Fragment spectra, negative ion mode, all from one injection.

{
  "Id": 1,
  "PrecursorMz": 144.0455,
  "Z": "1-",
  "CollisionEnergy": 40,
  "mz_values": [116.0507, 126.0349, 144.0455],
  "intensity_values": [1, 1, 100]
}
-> Likely formula C9H7NO ([M-H]-, ion C9H6NO-). Eluted at 0.4 min.
Candidates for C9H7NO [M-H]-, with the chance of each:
- 0.16 Indole-3-carboxaldehyde, O=Cc1c[nH]c2ccccc12
- 0.08 Benzoylacetonitrile, N#CCC(=O)c1ccccc1
- 0.76 none of these
Peaks:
- 116.0507: C8H6N- (loss of CO)
- 144.0455: precursor

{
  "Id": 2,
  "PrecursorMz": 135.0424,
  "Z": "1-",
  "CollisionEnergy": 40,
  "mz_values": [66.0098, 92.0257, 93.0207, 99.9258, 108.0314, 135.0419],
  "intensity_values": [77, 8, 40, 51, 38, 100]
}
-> Likely formula C4H4N6 ([M-H]-, ion C4H3N6-). Eluted at 0.4 min.

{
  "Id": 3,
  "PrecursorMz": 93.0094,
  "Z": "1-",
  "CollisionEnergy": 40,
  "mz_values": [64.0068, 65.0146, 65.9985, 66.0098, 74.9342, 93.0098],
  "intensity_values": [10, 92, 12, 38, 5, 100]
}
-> Likely formula C4H2N2O ([M-H]-, ion C4HN2O-). Eluted at 0.5 min.
Candidates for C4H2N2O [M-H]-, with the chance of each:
- 0.40 2-(hydroxymethylidene)propanedinitrile, N#CC(C#N)=CO
- 0.60 none of these
Peaks:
- 64.0068: C3N2-•
- 65.0146: C3HN2- (loss of CO)
- 65.9985: C3NO- (loss of HCN)
- 93.0098: precursor

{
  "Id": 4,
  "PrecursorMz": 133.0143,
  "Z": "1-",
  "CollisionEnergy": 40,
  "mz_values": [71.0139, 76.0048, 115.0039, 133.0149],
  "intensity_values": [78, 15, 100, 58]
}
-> Ion formula C4H5O5-; adduct and structure open. Eluted at 0.5 min.
Peaks:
- 71.0139: C3H3O2- (loss of CH2O3)
- 115.0039: C4H3O4- (loss of H2O)
- 133.0149: precursor

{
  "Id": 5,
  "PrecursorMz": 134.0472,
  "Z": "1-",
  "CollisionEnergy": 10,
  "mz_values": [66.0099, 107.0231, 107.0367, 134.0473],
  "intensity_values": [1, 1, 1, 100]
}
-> Ion formula C5H4N5-; adduct and structure open. Eluted at 0.6 min.
Peaks:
- 107.0367: C4H3N4- (loss of HCN)
- 134.0473: precursor

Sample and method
Instrument: Thermo Orbitrap Exploris 120
Preparation in this study: Colon (25 mg) homogenised in cold 80% methanol, dried, reconstituted; HILIC ( Premier ZHILIC) on Orbitrap Exploris 120, negative ESI, m/z 70-1050, pooled QC runs.
Run type: pooled QC
Sample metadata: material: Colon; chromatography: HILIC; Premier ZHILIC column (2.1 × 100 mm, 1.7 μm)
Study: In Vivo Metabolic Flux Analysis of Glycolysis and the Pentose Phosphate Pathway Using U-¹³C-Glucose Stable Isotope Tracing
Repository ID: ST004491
